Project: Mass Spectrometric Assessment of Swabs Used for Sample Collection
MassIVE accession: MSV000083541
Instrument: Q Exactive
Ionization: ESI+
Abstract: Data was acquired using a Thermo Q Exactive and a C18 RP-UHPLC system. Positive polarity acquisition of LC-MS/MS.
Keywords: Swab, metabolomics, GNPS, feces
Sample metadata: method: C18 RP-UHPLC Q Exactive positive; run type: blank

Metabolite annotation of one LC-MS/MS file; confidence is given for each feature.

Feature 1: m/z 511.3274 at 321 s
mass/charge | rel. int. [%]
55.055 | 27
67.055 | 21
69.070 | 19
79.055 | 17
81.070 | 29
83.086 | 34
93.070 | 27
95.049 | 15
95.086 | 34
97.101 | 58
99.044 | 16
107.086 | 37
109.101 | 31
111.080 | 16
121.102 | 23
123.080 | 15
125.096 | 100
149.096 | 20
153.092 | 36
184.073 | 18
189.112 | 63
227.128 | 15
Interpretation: The ion is C28H47O8+.
Annotated peaks: 55.055 C4H7+; 67.055 C5H7+; 69.070 C5H9+; 79.055 C6H7+; 81.070 C6H9+; 83.086 C6H11+; 93.070 C7H9+; 95.049 C6H7O+; 95.086 C7H11+; 97.101 C7H13+; 99.044 C5H7O2+; 107.086 C8H11+; 109.101 C8H13+; 111.080 C7H11O+; 123.080 C8H11O+; 149.096 C10H13O+; 153.092 C9H13O2+; 184.073 C9H12O4+•; 189.112 C9H17O4+; 227.128 C12H19O4+

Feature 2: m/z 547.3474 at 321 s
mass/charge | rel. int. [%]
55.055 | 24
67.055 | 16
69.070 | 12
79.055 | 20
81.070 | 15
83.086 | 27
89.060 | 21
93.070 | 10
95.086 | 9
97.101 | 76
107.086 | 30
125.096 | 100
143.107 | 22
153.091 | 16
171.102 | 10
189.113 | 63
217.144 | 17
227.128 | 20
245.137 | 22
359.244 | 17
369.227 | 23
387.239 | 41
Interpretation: Likely formula C28H50O10 ([M+H]+, ion C28H51O10+).
Annotated peaks: 55.055 C4H7+; 67.055 C5H7+; 69.070 C5H9+; 79.055 C6H7+; 81.070 C6H9+; 83.086 C6H11+; 89.060 C4H9O2+; 93.070 C7H9+; 95.086 C7H11+; 97.101 C7H13+; 107.086 C8H11+; 143.107 C8H15O2+; 153.091 C9H13O2+; 171.102 C9H15O3+; 189.113 C9H17O4+; 217.144 C11H21O4+; 227.128 C12H19O4+; 359.244 C19H35O6+; 369.227 C20H33O6+; 387.239 C20H35O7+

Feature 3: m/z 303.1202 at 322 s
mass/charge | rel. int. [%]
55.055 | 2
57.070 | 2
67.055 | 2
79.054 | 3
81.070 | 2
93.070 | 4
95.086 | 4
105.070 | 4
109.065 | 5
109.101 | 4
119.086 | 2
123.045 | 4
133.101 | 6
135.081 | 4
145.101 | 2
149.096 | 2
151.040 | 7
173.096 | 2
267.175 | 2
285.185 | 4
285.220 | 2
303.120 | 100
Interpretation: Likely formula C15H20O5 ([M+Na]+, ion C15H20NaO5+).
Annotated peaks: 55.055 C4H7+; 57.070 C4H9+; 67.055 C5H7+; 79.054 C6H7+; 81.070 C6H9+; 93.070 C7H9+; 95.086 C7H11+; 105.070 C8H9+; 109.065 C7H9O+; 109.101 C8H13+; 119.086 C9H11+; 123.045 C7H7O2+; 133.101 C10H13+; 135.081 C9H11O+; 145.101 C11H13+; 149.096 C10H13O+; 151.040 C8H7O3+; 173.096 C12H13O+; 303.120 C15H20NaO5+ precursor

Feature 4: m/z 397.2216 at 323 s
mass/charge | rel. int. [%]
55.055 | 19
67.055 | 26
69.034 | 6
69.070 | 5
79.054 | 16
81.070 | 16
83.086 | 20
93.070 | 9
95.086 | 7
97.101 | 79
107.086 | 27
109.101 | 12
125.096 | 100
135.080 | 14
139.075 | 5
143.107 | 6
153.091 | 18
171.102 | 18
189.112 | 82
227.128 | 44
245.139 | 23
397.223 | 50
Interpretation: Tentative composition C21H33O7+. Another ion of the same compound would help confirm this.
Annotated peaks: 55.055 C4H7+; 67.055 C5H7+; 69.034 C4H5O+; 69.070 C5H9+; 79.054 C6H7+; 81.070 C6H9+; 83.086 C6H11+; 93.070 C7H9+; 95.086 C7H11+; 97.101 C7H13+; 107.086 C8H11+; 109.101 C8H13+; 135.080 C9H11O+; 139.075 C8H11O2+; 143.107 C8H15O2+; 153.091 C9H13O2+; 171.102 C9H15O3+; 189.112 C9H17O4+; 227.128 C12H19O4+; 245.139 C12H21O5+; 397.223 C21H33O7+ precursor

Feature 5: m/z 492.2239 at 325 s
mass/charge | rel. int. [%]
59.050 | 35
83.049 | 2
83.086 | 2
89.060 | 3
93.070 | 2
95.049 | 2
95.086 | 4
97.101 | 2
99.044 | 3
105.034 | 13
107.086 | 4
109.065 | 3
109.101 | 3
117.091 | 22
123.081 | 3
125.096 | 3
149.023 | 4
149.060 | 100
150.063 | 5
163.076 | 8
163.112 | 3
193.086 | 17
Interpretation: Likely formula C25H30O9 ([M+NH4]+, ion C25H34NO9+).
Annotated peaks: 59.050 C3H7O+; 105.034 C7H5O+; 107.086 C8H11+; 117.091 C6H13O2+; 149.060 C9H9O2+; 163.076 C10H11O2+; 193.086 C11H13O3+

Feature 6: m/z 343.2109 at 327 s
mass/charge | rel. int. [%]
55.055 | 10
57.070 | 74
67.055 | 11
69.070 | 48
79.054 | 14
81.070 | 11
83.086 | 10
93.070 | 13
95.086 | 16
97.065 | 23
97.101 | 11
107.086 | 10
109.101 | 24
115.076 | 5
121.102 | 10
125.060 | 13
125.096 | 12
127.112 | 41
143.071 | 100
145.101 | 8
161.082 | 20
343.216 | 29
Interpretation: The ion is C18H31O6+.
Annotated peaks: 55.055 C4H7+; 57.070 C4H9+; 67.055 C5H7+; 69.070 C5H9+; 79.054 C6H7+; 81.070 C6H9+; 83.086 C6H11+; 93.070 C7H9+; 95.086 C7H11+; 97.065 C6H9O+; 97.101 C7H13+; 107.086 C8H11+; 109.101 C8H13+; 115.076 C6H11O2+; 125.060 C7H9O2+; 127.112 C8H15O+; 143.071 C7H11O3+; 145.101 C11H13+; 161.082 C7H13O4+

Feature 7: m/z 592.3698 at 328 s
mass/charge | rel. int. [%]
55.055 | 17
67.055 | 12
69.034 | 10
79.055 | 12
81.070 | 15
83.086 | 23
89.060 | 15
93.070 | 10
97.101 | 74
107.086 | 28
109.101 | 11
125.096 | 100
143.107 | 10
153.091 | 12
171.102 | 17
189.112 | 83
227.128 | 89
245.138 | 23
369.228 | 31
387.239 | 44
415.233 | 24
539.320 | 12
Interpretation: Likely formula C29H50O11 ([M+NH4]+, ion C29H54NO11+).
Annotated peaks: 55.055 C4H7+; 67.055 C5H7+; 69.034 C4H5O+; 79.055 C6H7+; 81.070 C6H9+; 83.086 C6H11+; 89.060 C4H9O2+; 93.070 C7H9+; 97.101 C7H13+; 107.086 C8H11+; 109.101 C8H13+; 143.107 C8H15O2+; 153.091 C9H13O2+; 171.102 C9H15O3+; 189.112 C9H17O4+; 227.128 C12H19O4+; 245.138 C12H21O5+; 369.228 C20H33O6+; 387.239 C20H35O7+; 415.233 C21H35O8+; 539.320 C29H47O9+ (2 H2O + NH3 lost)

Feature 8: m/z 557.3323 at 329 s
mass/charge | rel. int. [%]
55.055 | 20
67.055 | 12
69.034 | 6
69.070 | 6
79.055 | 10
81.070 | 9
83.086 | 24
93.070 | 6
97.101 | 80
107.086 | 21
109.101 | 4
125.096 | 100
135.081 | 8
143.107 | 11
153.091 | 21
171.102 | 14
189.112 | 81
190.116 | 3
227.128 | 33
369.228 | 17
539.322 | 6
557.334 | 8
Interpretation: The ion is C29H49O10+.
Annotated peaks: 55.055 C4H7+; 67.055 C5H7+; 69.034 C4H5O+; 69.070 C5H9+; 79.055 C6H7+; 81.070 C6H9+; 83.086 C6H11+; 93.070 C7H9+; 97.101 C7H13+; 107.086 C8H11+; 109.101 C8H13+; 135.081 C9H11O+; 143.107 C8H15O2+; 153.091 C9H13O2+; 171.102 C9H15O3+; 189.112 C9H17O4+; 227.128 C12H19O4+; 369.228 C20H33O6+; 539.322 C29H47O9+ (H2O lost); 557.334 C29H49O10+ precursor

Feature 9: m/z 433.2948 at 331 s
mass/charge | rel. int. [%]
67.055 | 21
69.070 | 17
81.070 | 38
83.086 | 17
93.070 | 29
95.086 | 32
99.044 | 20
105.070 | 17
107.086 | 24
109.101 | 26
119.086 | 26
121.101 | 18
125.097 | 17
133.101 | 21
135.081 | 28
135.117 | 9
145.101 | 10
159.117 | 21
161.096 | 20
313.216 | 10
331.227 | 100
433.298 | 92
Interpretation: Unassigned.

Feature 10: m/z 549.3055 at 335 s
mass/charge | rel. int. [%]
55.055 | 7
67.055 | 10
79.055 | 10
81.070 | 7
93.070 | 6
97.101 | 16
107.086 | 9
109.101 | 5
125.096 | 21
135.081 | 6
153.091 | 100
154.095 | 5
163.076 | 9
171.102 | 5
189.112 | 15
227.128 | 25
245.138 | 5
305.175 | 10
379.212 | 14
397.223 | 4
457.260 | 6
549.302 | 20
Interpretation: Precursor ion composition C30H45O9+; no structure assigned.
Annotated peaks: 55.055 C4H7+; 67.055 C5H7+; 79.055 C6H7+; 81.070 C6H9+; 93.070 C7H9+; 97.101 C7H13+; 107.086 C8H11+; 109.101 C8H13+; 135.081 C9H11O+; 153.091 C9H13O2+; 163.076 C10H11O2+; 171.102 C9H15O3+; 189.112 C9H17O4+; 227.128 C12H19O4+; 245.138 C12H21O5+; 305.175 C18H25O4+; 379.212 C21H31O6+; 397.223 C21H33O7+; 457.260 C27H37O6+ (C3H8O3 lost); 549.302 C30H45O9+ precursor

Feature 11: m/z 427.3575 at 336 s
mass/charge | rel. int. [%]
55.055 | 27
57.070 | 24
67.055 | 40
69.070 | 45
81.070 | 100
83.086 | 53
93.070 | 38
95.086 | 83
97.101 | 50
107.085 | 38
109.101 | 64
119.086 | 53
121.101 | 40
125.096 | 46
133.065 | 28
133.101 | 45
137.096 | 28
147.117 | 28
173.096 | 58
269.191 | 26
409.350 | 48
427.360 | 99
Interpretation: Level 4: C29H47O2+.
Annotated peaks: 55.055 C4H7+; 57.070 C4H9+; 67.055 C5H7+; 69.070 C5H9+; 81.070 C6H9+; 83.086 C6H11+; 93.070 C7H9+; 95.086 C7H11+; 97.101 C7H13+; 107.085 C8H11+; 109.101 C8H13+; 119.086 C9H11+; 133.065 C9H9O+; 133.101 C10H13+; 137.096 C9H13O+; 147.117 C11H15+; 173.096 C12H13O+; 269.191 C19H25O+; 427.360 C29H47O2+ precursor

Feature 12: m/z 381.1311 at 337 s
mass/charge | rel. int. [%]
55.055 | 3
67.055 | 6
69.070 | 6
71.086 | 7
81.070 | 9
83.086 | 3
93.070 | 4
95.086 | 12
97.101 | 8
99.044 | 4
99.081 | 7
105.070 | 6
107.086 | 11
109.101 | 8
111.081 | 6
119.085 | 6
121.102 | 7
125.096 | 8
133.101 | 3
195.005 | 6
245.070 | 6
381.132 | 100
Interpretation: Likely formula C20H22O6 ([M+Na]+, ion C20H22NaO6+).
Structure candidates for C20H22O6 [M+Na]+, most likely first: pinoresinol, COc1cc(C2OCC3C(c4ccc(O)c(OC)c4)OCC23)ccc1O 0.22; not listed 0.78
Annotated peaks: 55.055 C4H7+; 67.055 C5H7+; 69.070 C5H9+; 71.086 C5H11+; 81.070 C6H9+; 83.086 C6H11+; 93.070 C7H9+; 95.086 C7H11+; 97.101 C7H13+; 99.044 C5H7O2+; 99.081 C6H11O+; 105.070 C8H9+; 107.086 C8H11+; 109.101 C8H13+; 111.081 C7H11O+; 119.085 C9H11+; 133.101 C10H13+; 381.132 C20H22NaO6+ precursor

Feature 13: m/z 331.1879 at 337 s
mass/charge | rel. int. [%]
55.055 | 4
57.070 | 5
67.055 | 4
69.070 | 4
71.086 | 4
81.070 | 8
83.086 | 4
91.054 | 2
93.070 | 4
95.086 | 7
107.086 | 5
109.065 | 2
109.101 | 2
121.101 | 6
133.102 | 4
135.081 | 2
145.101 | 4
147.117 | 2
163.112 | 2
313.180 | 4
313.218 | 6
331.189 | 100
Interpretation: Likely formula C18H28O4 ([M+Na]+, ion C18H28NaO4+).
Annotated peaks: 55.055 C4H7+; 57.070 C4H9+; 67.055 C5H7+; 69.070 C5H9+; 71.086 C5H11+; 81.070 C6H9+; 83.086 C6H11+; 91.054 C7H7+; 93.070 C7H9+; 95.086 C7H11+; 107.086 C8H11+; 109.065 C7H9O+; 109.101 C8H13+; 133.102 C10H13+; 135.081 C9H11O+; 145.101 C11H13+; 147.117 C11H15+; 163.112 C11H15O+; 331.189 C18H28NaO4+ precursor

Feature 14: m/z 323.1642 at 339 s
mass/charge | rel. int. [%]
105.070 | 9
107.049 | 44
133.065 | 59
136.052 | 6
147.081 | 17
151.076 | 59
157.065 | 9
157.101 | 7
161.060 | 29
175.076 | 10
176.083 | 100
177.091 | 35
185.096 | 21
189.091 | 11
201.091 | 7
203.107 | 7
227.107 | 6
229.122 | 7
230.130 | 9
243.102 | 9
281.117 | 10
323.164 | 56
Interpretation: Precursor ion composition C21H23O3+; no structure assigned.
Annotated peaks: 105.070 C8H9+; 107.049 C7H7O+; 133.065 C9H9O+; 147.081 C10H11O+; 151.076 C9H11O2+; 157.065 C11H9O+; 157.101 C12H13+; 161.060 C10H9O2+; 175.076 C11H11O2+; 176.083 C11H12O2+•; 177.091 C11H13O2+; 185.096 C13H13O+; 189.091 C12H13O2+; 201.091 C13H13O2+; 203.107 C13H15O2+; 227.107 C15H15O2+ (C6H8O lost); 229.122 C15H17O2+ (C6H6O lost); 243.102 C15H15O3+ (C6H8 lost); 281.117 C18H17O3+ (C3H6 lost); 323.164 C21H23O3+ precursor

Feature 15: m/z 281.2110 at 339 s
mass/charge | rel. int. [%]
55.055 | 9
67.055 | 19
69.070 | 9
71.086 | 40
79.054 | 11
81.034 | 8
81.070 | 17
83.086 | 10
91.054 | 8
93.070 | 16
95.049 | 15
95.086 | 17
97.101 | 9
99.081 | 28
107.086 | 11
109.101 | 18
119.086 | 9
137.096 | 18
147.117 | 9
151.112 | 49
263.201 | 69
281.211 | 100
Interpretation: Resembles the [M+H]+ spectrum of FA 18:3;O (m/z 295.2268); the precursor differs by -CH2. (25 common, 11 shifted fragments) So [M+H]+ of C17H28O3. Probably one CH2 fewer (demethylated form or lower homolog); the site is not known. The formula is firmer than the structure.
Annotated peaks: 55.055 C4H7+; 67.055 C5H7+; 69.070 C5H9+; 71.086 C5H11+; 79.054 C6H7+; 81.034 C5H5O+; 81.070 C6H9+; 83.086 C6H11+; 91.054 C7H7+; 93.070 C7H9+; 95.049 C6H7O+; 95.086 C7H11+; 97.101 C7H13+; 99.081 C6H11O+; 107.086 C8H11+; 109.101 C8H13+; 119.086 C9H11+; 137.096 C9H13O+; 147.117 C11H15+; 151.112 C10H15O+; 263.201 C17H27O2+ (H2O lost); 281.211 C17H29O3+ precursor

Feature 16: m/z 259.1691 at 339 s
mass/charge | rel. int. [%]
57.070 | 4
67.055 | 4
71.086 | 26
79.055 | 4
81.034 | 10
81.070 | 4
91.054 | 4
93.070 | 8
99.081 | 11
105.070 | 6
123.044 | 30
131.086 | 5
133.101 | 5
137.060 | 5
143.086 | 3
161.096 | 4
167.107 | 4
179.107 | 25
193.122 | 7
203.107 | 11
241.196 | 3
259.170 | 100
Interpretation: The ion is C17H23O2+.
Annotated peaks: 57.070 C4H9+; 67.055 C5H7+; 71.086 C5H11+; 79.055 C6H7+; 81.034 C5H5O+; 81.070 C6H9+; 91.054 C7H7+; 93.070 C7H9+; 99.081 C6H11O+; 105.070 C8H9+; 123.044 C7H7O2+; 131.086 C10H11+; 133.101 C10H13+; 137.060 C8H9O2+; 143.086 C11H11+; 161.096 C11H13O+ (C6H10O lost); 167.107 C10H15O2+ (C7H8 lost); 179.107 C11H15O2+ (C6H8 lost); 193.122 C12H17O2+ (C5H6 lost); 203.107 C13H15O2+ (C4H8 lost); 259.170 C17H23O2+ precursor

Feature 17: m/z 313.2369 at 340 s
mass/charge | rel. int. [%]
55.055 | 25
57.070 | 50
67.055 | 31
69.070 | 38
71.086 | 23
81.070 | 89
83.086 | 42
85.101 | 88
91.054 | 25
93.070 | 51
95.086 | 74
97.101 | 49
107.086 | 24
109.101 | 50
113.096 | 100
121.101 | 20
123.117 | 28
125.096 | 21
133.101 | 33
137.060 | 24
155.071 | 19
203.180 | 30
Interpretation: Likely formula C18H32O4 ([M+H]+, ion C18H33O4+).
Annotated peaks: 55.055 C4H7+; 57.070 C4H9+; 67.055 C5H7+; 69.070 C5H9+; 71.086 C5H11+; 81.070 C6H9+; 83.086 C6H11+; 85.101 C6H13+; 91.054 C7H7+; 93.070 C7H9+; 95.086 C7H11+; 97.101 C7H13+; 107.086 C8H11+; 109.101 C8H13+; 113.096 C7H13O+; 123.117 C9H15+; 133.101 C10H13+; 137.060 C8H9O2+; 155.071 C8H11O3+; 203.180 C15H23+

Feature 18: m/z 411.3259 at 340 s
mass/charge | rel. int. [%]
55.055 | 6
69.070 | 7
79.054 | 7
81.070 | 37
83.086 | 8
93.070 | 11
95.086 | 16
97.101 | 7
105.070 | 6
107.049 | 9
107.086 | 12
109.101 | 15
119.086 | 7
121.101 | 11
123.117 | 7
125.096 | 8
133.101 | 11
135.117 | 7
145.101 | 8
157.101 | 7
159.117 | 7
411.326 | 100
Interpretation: The ion is C28H43O2+.
Annotated peaks: 55.055 C4H7+; 69.070 C5H9+; 79.054 C6H7+; 81.070 C6H9+; 83.086 C6H11+; 93.070 C7H9+; 95.086 C7H11+; 97.101 C7H13+; 105.070 C8H9+; 107.049 C7H7O+; 107.086 C8H11+; 109.101 C8H13+; 119.086 C9H11+; 123.117 C9H15+; 133.101 C10H13+; 135.117 C10H15+; 145.101 C11H13+; 157.101 C12H13+; 159.117 C12H15+; 411.326 C28H43O2+ precursor

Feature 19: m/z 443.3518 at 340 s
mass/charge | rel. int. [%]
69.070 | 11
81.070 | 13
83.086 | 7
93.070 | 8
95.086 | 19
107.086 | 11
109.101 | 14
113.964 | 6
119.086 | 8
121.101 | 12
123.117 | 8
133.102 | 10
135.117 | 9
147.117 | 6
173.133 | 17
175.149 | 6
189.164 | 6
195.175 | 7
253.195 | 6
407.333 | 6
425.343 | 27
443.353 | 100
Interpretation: The ion is C29H47O3+.
Annotated peaks: 69.070 C5H9+; 81.070 C6H9+; 83.086 C6H11+; 93.070 C7H9+; 95.086 C7H11+; 107.086 C8H11+; 109.101 C8H13+; 119.086 C9H11+; 123.117 C9H15+; 133.102 C10H13+; 135.117 C10H15+; 147.117 C11H15+; 173.133 C13H17+; 175.149 C13H19+; 189.164 C14H21+; 195.175 C13H23O+; 253.195 C19H25+; 425.343 C29H45O2+ (H2O lost); 443.353 C29H47O3+ precursor

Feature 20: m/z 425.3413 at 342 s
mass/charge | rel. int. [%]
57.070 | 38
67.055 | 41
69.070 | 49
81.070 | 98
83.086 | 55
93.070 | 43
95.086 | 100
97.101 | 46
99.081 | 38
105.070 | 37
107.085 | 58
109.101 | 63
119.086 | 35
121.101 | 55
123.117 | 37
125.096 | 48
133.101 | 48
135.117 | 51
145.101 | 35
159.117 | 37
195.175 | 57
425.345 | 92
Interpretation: Unknown.
